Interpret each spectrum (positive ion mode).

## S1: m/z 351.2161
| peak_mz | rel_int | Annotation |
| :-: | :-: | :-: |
| 351.2147 | 1000 | C20H31O5+ (precursor) |
| 333.2049 | 37 | C20H29O4+ loss of H2O |
| 211.1329 | 92 | C12H19O3+ |
| 193.1224 | 65 | C12H17O2+ |
| 183.1019 | 47 | C10H15O3+ |
| 153.0912 | 156 | C9H13O2+ |
| 135.0806 | 46 | C9H11O+ |
| 133.1013 | 42 | C10H13+ |
| 127.0754 | 35 | C7H11O2+ |
| 125.0962 | 70 | C8H13O+ |
| 123.0805 | 47 |  |
| 109.0649 | 89 | C7H9O+ |
| 107.0856 | 41 | C8H11+ |
| 101.0598 | 35 | C5H9O2+ |
| 99.0805 | 37 | C6H11O+ |
| 99.0442 | 221 | C5H7O2+ |
| 95.0856 | 43 | C7H11+ |
| 93.0701 | 45 | C7H9+ |
Interpretation: The ion is C20H31O5+. (p = 1.00). RT = 2.6 min

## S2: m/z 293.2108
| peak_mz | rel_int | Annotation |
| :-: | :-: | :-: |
| 293.2111 | 460 | C18H29O3+ (precursor) |
| 275.2007 | 483 | C18H27O2+ loss of H2O |
| 151.1120 | 437 | C10H15O+ |
| 149.0962 | 345 | C10H13O+ |
| 149.0600 | 1000 | C9H9O2+ |
| 147.1170 | 257 | C11H15+ |
| 137.0962 | 264 | C9H13O+ |
| 135.0805 | 406 | C9H11O+ |
| 133.1013 | 282 | C10H13+ |
| 125.0962 | 355 | C8H13O+ |
| 111.0806 | 268 | C7H11O+ |
| 109.1013 | 320 | C8H13+ |
| 107.0856 | 398 | C8H11+ |
| 99.0442 | 589 | C5H7O2+ |
| 95.0856 | 790 | C7H11+ |
| 93.0700 | 360 | C7H9+ |
| 81.0701 | 348 | C6H9+ |
| 67.0546 | 278 | C5H7+ |
Interpretation: Tentative composition C18H29O3+. (p = 0.80). RT = 2.5 min

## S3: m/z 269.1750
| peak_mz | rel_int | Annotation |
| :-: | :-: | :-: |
| 269.1746 | 191 | C15H25O4+ (precursor) |
| 251.1645 | 150 | C15H23O3+ loss of H2O |
| 233.1539 | 395 | C15H21O2+ loss of 2 H2O |
| 183.1018 | 1000 | C10H15O3+ loss of C5H10O |
| 170.0576 | 610 | C8H10O4+• |
| 169.0498 | 422 | C8H9O4+ |
| 165.0913 | 203 | C10H13O2+ |
| 155.1069 | 148 | C9H15O2+ |
| 153.0548 | 136 | C8H9O3+ |
| 137.0963 | 211 | C9H13O+ |
| 127.1119 | 258 | C8H15O+ |
| 123.0806 | 445 |  |
| 121.1012 | 138 | C9H13+ |
| 119.0857 | 186 | C9H11+ |
| 107.0857 | 136 | C8H11+ |
| 99.0442 | 145 | C5H7O2+ |
| 81.0701 | 184 | C6H9+ |
| 71.0495 | 148 | C4H7O+ |
Interpretation: The ion is C15H25O4+. (p = 1.00). RT = 2.6 min

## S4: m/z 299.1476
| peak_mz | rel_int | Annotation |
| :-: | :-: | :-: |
| 299.1465 | 360 | C15H23O6+ (precursor) |
| 265.1434 | 265 |  |
| 263.1640 | 101 |  |
| 247.1328 | 96 |  |
| 155.1067 | 91 | C9H15O2+ |
| 149.0599 | 920 | C9H9O2+ |
| 125.0962 | 176 | C8H13O+ |
| 121.1013 | 112 | C9H13+ |
| 111.0806 | 90 | C7H11O+ |
| 111.0442 | 188 | C6H7O2+ |
| 107.0857 | 95 | C8H11+ |
| 107.0493 | 1000 | C7H7O+ |
| 105.0336 | 98 | C7H5O+ |
| 99.0442 | 326 | C5H7O2+ |
| 95.0857 | 106 | C7H11+ |
| 93.0699 | 101 | C7H9+ |
| 81.0701 | 100 | C6H9+ |
| 71.0495 | 121 | C4H7O+ |
Interpretation: The ion is C15H23O6+. Another ion of the same compound would help confirm this. (p = 0.91). RT = 2.6 min

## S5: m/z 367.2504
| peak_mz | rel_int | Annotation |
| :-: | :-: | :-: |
| 349.2383 | 339 | C21H33O4+ loss of H2O |
| 275.2005 | 1000 | C18H27O2+ loss of C3H8O3 |
| 147.1171 | 411 | C11H15+ |
| 145.1014 | 334 | C11H13+ |
| 133.1013 | 504 | C10H13+ |
| 121.1013 | 311 | C9H13+ |
| 119.0857 | 469 | C9H11+ |
| 109.1013 | 343 | C8H13+ |
| 109.0649 | 429 | C7H9O+ |
| 107.0857 | 546 | C8H11+ |
| 105.0700 | 395 | C8H9+ |
| 99.0442 | 454 | C5H7O2+ |
| 97.0649 | 311 | C6H9O+ |
| 95.0856 | 507 | C7H11+ |
| 93.0700 | 479 | C7H9+ |
| 81.0701 | 802 | C6H9+ |
| 67.0546 | 441 | C5H7+ |
| 59.0497 | 964 | C3H7O+ |
Interpretation: The ion is C21H35O5+. (p = 1.00). RT = 2.7 min

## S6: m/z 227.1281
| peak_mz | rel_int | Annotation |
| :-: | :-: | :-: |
| 227.1282 | 993 | C12H19O4+ (precursor) |
| 181.1225 | 194 | C11H17O2+ loss of CH2O2 |
| 164.1154 | 143 |  |
| 163.1120 | 1000 | C11H15O+ loss of CH2O2 + H2O |
| 145.1014 | 330 | C11H13+ loss of CH6O4 |
| 136.1203 | 79 |  |
| 135.1170 | 662 | C10H15+ loss of C2H4O4 |
| 121.1013 | 157 | C9H13+ |
| 121.0649 | 51 | C8H9O+ |
| 119.0857 | 110 | C9H11+ |
| 107.0856 | 212 | C8H11+ |
| 107.0492 | 64 | C7H7O+ |
| 95.0856 | 310 | C7H11+ |
| 93.0700 | 207 | C7H9+ |
| 83.0857 | 86 | C6H11+ |
| 81.0701 | 114 | C6H9+ |
| 79.0545 | 114 | C6H7+ |
| 67.0546 | 74 | C5H7+ |
Interpretation: Level 3: related to the [M+H]+ ion of Dodecanedioic acid, O=C(O)CCCCCCCCCCC(=O)O, with -H4 (-4.0313 Da). So [M+H]+ of C12H18O4. The formula is firmer than the structure. RT = 2.6 min

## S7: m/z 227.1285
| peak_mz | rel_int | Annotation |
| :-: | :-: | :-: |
| 227.1281 | 82 | C12H19O4+ (precursor) |
| 191.1068 | 159 | C12H15O2+ loss of 2 H2O |
| 181.1225 | 267 | C11H17O2+ loss of CH2O2 |
| 163.1120 | 271 | C11H15O+ loss of CH2O2 + H2O |
| 153.1276 | 189 | C10H17O+ loss of C2H2O3 |
| 149.0600 | 1000 | C9H9O2+ loss of C3H10O2 |
| 145.1014 | 88 | C11H13+ loss of CH6O4 |
| 135.1169 | 112 | C10H15+ loss of C2H4O4 |
| 121.1013 | 102 | C9H13+ |
| 111.0806 | 104 | C7H11O+ |
| 111.0442 | 347 | C6H7O2+ |
| 109.1013 | 130 | C8H13+ |
| 107.0857 | 74 | C8H11+ |
| 105.0336 | 252 | C7H5O+ |
| 99.0442 | 79 | C5H7O2+ |
| 93.0700 | 83 | C7H9+ |
| 83.0493 | 106 | C5H7O+ |
| 67.0546 | 91 | C5H7+ |
Interpretation: The ion is C12H19O4+. (p = 1.00). RT = 2.4 min

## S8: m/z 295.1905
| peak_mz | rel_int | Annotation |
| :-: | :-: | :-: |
| 277.1798 | 421 | C17H25O3+ loss of H2O |
| 209.1175 | 679 | C12H17O3+ loss of C5H10O |
| 167.1432 | 1000 | C11H19O+ |
| 149.1327 | 892 | C11H17+ |
| 135.0806 | 291 | C9H11O+ |
| 127.1119 | 306 | C8H15O+ |
| 125.0963 | 321 | C8H13O+ |
| 125.0599 | 457 | C7H9O2+ |
| 123.0805 | 337 |  |
| 121.1014 | 488 | C9H13+ |
| 109.1014 | 490 | C8H13+ |
| 109.0649 | 338 | C7H9O+ |
| 107.0857 | 686 | C8H11+ |
| 99.0442 | 344 | C5H7O2+ |
| 95.0857 | 838 | C7H11+ |
| 93.0700 | 613 | C7H9+ |
| 81.0701 | 424 | C6H9+ |
| 71.0495 | 539 | C4H7O+ |
Interpretation: The ion is C17H27O4+. (p = 0.99). RT = 2.5 min

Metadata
Species: Homo sapiens
Acquired on: Q Exactive
Sample: method: C18 reverse phase, positive ESI, Q Exactive; material: arm skin swab; extract: ethanol-water (9:1); time: day 1
